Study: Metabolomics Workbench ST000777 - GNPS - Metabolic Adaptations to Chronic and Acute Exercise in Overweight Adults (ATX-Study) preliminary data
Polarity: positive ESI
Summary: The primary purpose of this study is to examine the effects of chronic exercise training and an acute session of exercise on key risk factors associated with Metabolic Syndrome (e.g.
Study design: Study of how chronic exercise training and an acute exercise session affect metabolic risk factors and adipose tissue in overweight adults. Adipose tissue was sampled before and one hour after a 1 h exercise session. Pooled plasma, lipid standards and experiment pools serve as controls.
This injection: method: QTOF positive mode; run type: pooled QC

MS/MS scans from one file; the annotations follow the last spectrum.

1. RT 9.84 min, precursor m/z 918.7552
VERY STRONG	918.7572 [C59H100NO6+ precursor]
MEDIUM	573.4893 [C37H65O4+] 597.4886 [C39H65O4+] 901.7298 [C59H97O6+ loss of NH3] 599.5046 [C39H67O4+] 621.4907 [C41H65O4+]
WEAK	623.5072 [C41H67O4+] 647.5038 [C43H67O4+] 337.2763 [C21H37O3+] 625.5231 [C41H69O4+] 619.5283 [C39H71O5+] 311.2496 571.4722 [C37H63O4+] 619.4775 [C41H63O4+] 617.5168 [C39H69O5+] 645.4902 [C43H65O4+] 269.2277 [C20H29+] 339.2905 [C21H39O3+] 287.2403 203.1791 [C15H23+] 605.5630
2. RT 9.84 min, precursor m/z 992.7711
VERY STRONG	992.7685 [C65H102NO6+ precursor]
MEDIUM	599.5020 [C39H67O4+] 647.4995 671.5142 [C41H69NO6+•] 915.6508 649.5387 598.4951 [C39H66O4+•]
WEAK	647.5283 [C40H71O6+] 131.0832
3. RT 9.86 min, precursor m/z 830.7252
VERY STRONG	830.7243 [C52H96NO6+ precursor]
MEDIUM	573.4875 [C37H65O4+] 535.4700 533.4553 [C34H61O4+] 813.6956 [C52H93O6+ loss of NH3] 559.4707 [C36H63O4+] 601.5211 [C39H69O4+] 571.4711 [C37H63O4+]
WEAK	575.5043 [C37H67O4+] 557.4576 [C36H61O4+] 585.4850 547.4648 [C34H61NO4+•] 531.4507 549.4905 [C35H65O4+] 587.5054 [C38H67O4+] 509.4571 [C32H61O4+] 311.2580 [C19H35O3+] 545.4471 [C34H59NO4+•] 537.4891 [C34H65O4+] 599.5030 [C39H67O4+] 812.8151 795.6935 [C52H91O5+ loss of H2O + NH3] 337.2733 [C21H37O3+] 531.4272 [C33H57NO4+•] 521.4468 563.5090 [C36H67O4+] 243.2124 [C18H27+] 545.4652
4. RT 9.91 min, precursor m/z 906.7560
VERY STRONG	906.7557 [C58H100NO6+ precursor]
MEDIUM	824.6838 [C52H90NO6+ loss of C6H10] 561.4929 889.7249 647.4994 888.8203
WEAK	585.4944 559.4812 609.5023 [C36H67NO6+•] 587.4957 [C37H65NO4+•] 587.5222 [C42H67O+] 874.7191 337.2741 [C21H37O3+] 597.4730 325.2612 623.5021 [C41H67O4+] 609.4643 848.6895 823.6633 578.5786 621.4885 [C41H65O4+] 573.4845 203.1751 269.2250
5. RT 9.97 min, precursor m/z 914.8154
VERY STRONG	603.5359 [C39H71O4+]
MEDIUM	897.7540 88.1132 601.5199 [C39H69O4+] 615.5012 [C39H67O5+]
6. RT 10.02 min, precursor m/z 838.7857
VERY STRONG	838.7863 [C52H104NO6+ precursor]
STRONG	88.1131
MEDIUM	551.5036 [C35H67O4+]
WEAK	579.5341 [C37H71O4+] 577.5175
7. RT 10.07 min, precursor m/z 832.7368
VERY STRONG	832.7401 [C52H98NO6+ precursor]
STRONG	575.5047 [C37H67O4+]
MEDIUM	559.4711 [C36H63O4+] 537.4875 [C34H65O4+] 535.4722 [C34H63O4+] 573.4890 [C37H65O4+] 561.4935 [C36H65O4+] 815.7077
WEAK	533.4584 [C34H61O4+] 587.5099 [C38H67O4+] 547.4726 [C35H63O4+] 545.4529 313.2750 [C19H37O3+] 603.5323 589.5054 563.4980 549.4826 551.5038 [C35H67O4+] 797.7037 [C52H93O5+ loss of H2O + NH3] 337.2746 [C21H37O3+] 261.2214 [C18H29O+] 339.2922 [C21H39O3+]
8. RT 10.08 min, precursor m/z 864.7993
VERY STRONG	864.7927
STRONG	88.1135
MEDIUM	577.5219 [C37H69O4+] 551.5020 [C35H67O4+]
WEAK	622.4949 591.4928 847.7469 605.5546 [C39H73O4+]
9. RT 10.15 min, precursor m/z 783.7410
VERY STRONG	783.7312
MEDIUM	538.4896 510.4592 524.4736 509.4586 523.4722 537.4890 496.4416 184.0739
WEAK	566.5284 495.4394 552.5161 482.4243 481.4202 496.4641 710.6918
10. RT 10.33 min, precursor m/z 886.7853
VERY STRONG	886.7854 [C56H104NO6+ precursor]
STRONG	589.5193 [C38H69O4+]
MEDIUM	599.5032 [C39H67O4+] 587.5020 [C38H67O4+] 869.7552 601.5205 [C39H69O4+] 591.5328
WEAK	868.8478 613.5231 [C40H69O4+] 575.4995 563.4985
11. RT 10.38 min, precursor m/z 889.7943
VERY STRONG	889.7981 [C55H105N2O6+ precursor]
MEDIUM	590.5193 [C37H68NO4+] 601.5161 [C34H69N2O6+] 592.5321 [C37H70NO4+] 589.5198 577.5181 575.5016 [C32H67N2O6+] 602.5270
WEAK	591.5245 603.5341 872.7806 604.5412 576.5038 839.7513 857.7612 615.5399 [C40H71O4+] 602.5005 [C37H66N2O4+•] 59.0628 617.5322 [C38H69N2O4+] 633.6299 [C41H81N2O2+] 563.5126 871.8920 788.6130 574.5010 607.5313 [C38H71O5+]
12. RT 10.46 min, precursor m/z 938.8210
VERY STRONG	938.8156 [C60H108NO6+ precursor]
MEDIUM	921.7919 [C60H105O6+ loss of NH3] 591.5334 [C38H71O4+] 651.5353 [C43H71O4+] 617.5463 639.5393 [C42H71O4+]
WEAK	653.5534 [C43H73O4+] 856.7562 [C58H98NO3+ loss of C2H10O3] 625.5353 641.5361 [C41H71NO4+•] 623.5042 [C41H67O4+] 920.8841 589.5233 [C38H69O4+] 665.5668 634.6376 313.2516 353.2975 339.2889 [C21H39O3+] 634.6654 615.5338 [C40H71O4+] 605.5345 [C42H69O2+] 295.2416 [C22H31+] 641.5773 213.1644 [C16H21+] 625.5026 603.5344 [C39H71O4+] 637.5197 [C42H69O4+] 637.5543 [C43H73O3+]
13. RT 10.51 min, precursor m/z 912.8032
VERY STRONG	912.8057 [C58H106NO6+ precursor]
MEDIUM	632.6323 [C46H80+•] 591.5311 895.7708 615.5391 [C40H71O4+]
WEAK	830.7343 [C53H98O6+•] 599.5002 639.5339 [C42H71O4+] 565.5275 [C39H67NO+•] 264.2711 [C18H34N+] 613.4984 625.5120 [C40H67NO4+•] 614.6341 611.5023 [C40H67O4+] 287.2360 630.6125 [C46H78+•] 609.8713 895.7966 894.8614 262.2413 653.5428 617.5447 327.2815 613.5143 565.5031 [C39H65O2+] 894.8950 613.5353 610.8707
14. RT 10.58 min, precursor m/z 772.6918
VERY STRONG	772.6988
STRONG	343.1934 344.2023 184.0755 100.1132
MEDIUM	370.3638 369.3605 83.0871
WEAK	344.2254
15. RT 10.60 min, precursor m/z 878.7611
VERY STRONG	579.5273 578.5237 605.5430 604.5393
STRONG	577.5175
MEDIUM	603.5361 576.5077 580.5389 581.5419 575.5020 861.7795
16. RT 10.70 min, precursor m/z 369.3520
VERY STRONG	369.3522 [C27H45+ precursor]
MEDIUM	161.1329 [C12H17+] 147.1172 [C11H15+] 135.1169 [C10H15+] 175.1482 [C13H19+ loss of C14H26] 243.2113 [C18H27+ loss of C9H18] 215.1797 [C16H23+ loss of C11H22] 149.1326 [C11H17+]
WEAK	133.1013 [C10H13+] 259.2433 [C19H31+ loss of C8H14] 119.0858 [C9H11+] 287.2741 [C21H35+ loss of C6H10] 109.1020 [C8H13+] 257.2268 [C19H29+ loss of C8H16] 203.1798 [C15H23+ loss of C12H22] 189.1645 [C14H21+ loss of C13H24] 81.0715 233.2265 [C17H29+ loss of C10H16] 95.0869 [C7H11+] 229.1940 273.2580 [C20H33+ loss of C7H12] 201.1648 [C15H21+ loss of C12H24] 121.1017 [C9H13+] 219.2110 [C16H27+ loss of C11H18] 247.2436 [C18H31+ loss of C9H14] 123.1178 [C9H15+] 105.0703 [C8H9+] 217.1950 [C16H25+ loss of C11H20]
17. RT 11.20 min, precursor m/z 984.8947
VERY STRONG	984.9013 [C63H118NO6+ precursor]
MEDIUM	687.6365 [C45H83O4+] 663.6224 685.6175 [C45H81O4+] 599.5059 [C39H67O4+] 601.5160 711.6229 [C46H81NO4+•]
WEAK	689.6604 967.8773 [C63H115O6+ loss of NH3] 967.7332 603.5291 [C38H69NO4+•] 684.5950 [C44H78NO4+] 661.6215 263.2367 [C18H31O+] 203.1838 627.5379 [C41H71O4+] 683.5879 689.6307 603.5505 575.4971 287.2320 573.4961 341.3123
18. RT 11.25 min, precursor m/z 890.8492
VERY STRONG	890.8552 [C57H112NO5+ precursor]
STRONG	617.5800 [C40H75NO3+•] 591.5353 [C38H71O4+] 808.5970 593.5878 [C39H77O3+]
MEDIUM	591.5697 [C39H75O3+] 603.5262 617.5629 575.5212 645.6277 605.5471 591.5114 591.6061 [C40H79O2+] 589.5447 [C38H71NO3+•] 619.6171 617.6055 605.5740
WEAK	603.5498 593.6024 830.6199
19. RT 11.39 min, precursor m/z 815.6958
VERY STRONG	815.6986 [C47H96N2O6P+ precursor]
STRONG	184.0725
WEAK	124.9987 [C4HN2O3+] 185.0768 764.5405 748.4767
20. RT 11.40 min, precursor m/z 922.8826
VERY STRONG	922.8846 [C58H116NO6+ precursor]
STRONG	649.6150 [C42H81O4+]
MEDIUM	551.5054 [C35H67O4+] 837.6726 537.4925 [C34H65O4+]
WEAK	601.5253 621.5794 575.5046 577.5114 677.6314 677.6653 905.7565 651.6125 625.5234 523.4607 551.4803 635.5807 565.5264 635.6173 663.6222 905.6779 551.5291 837.7162 778.6151 577.5409 905.7905

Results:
1 (918.7552): [M+NH4]+ of TG 56:9, C59H96O6 (rule-based lipid annotation). Sum composition; the individual chains are not resolved.
2 (992.7711): The ion is C65H102NO6+. Class: Glycerolipids.
3 (830.7252): The ion is C52H96NO6+. Class: Glycerolipids.
4 (906.7560): The ion is C58H100NO6+. Class: Glycerolipids.
5 (914.8154): Likely formula C58H104O6 ([M+NH4]+, ion C58H108NO6+).
6 (838.7857): The ion is C52H104NO6+. Class: Glycerolipids.
7 (832.7368): The ion is C52H98NO6+.
8 (864.7993): The ion is C54H106NO6+. Class: Glycerolipids.
9 (783.7410): Not annotated.
10 (886.7853): The ion is C56H104NO6+. Class: Glycerolipids.
11 (889.7943): The ion is C55H105N2O6+. This ion alone may not settle the call.
12 (938.8210): Level 3: TG 57:6 | C60H104O6 | [M+NH4]+. Sum composition; the individual chains are not resolved.
13 (912.8032): The ion is C58H106NO6+. Class: Glycerolipids.
14 (772.6918): No confident match or formula.
15 (878.7611): Not annotated.
16 (369.3520): The ion is C27H45+. Class: Steroids and steroid derivatives.
17 (984.8947): The ion is C63H118NO6+. Class: Glycerolipids.
18 (890.8492): The ion is C57H112NO5+.
19 (815.6958): Fragments are those of a sphingomyelin. Mass fits SM 42:1;O2, C47H95N2O6P, as [M+H]+.
20 (922.8826): [M+NH4]+ of TG 55:0, C58H112O6 (rule-based lipid annotation). Only the total of carbons and double bonds is known.
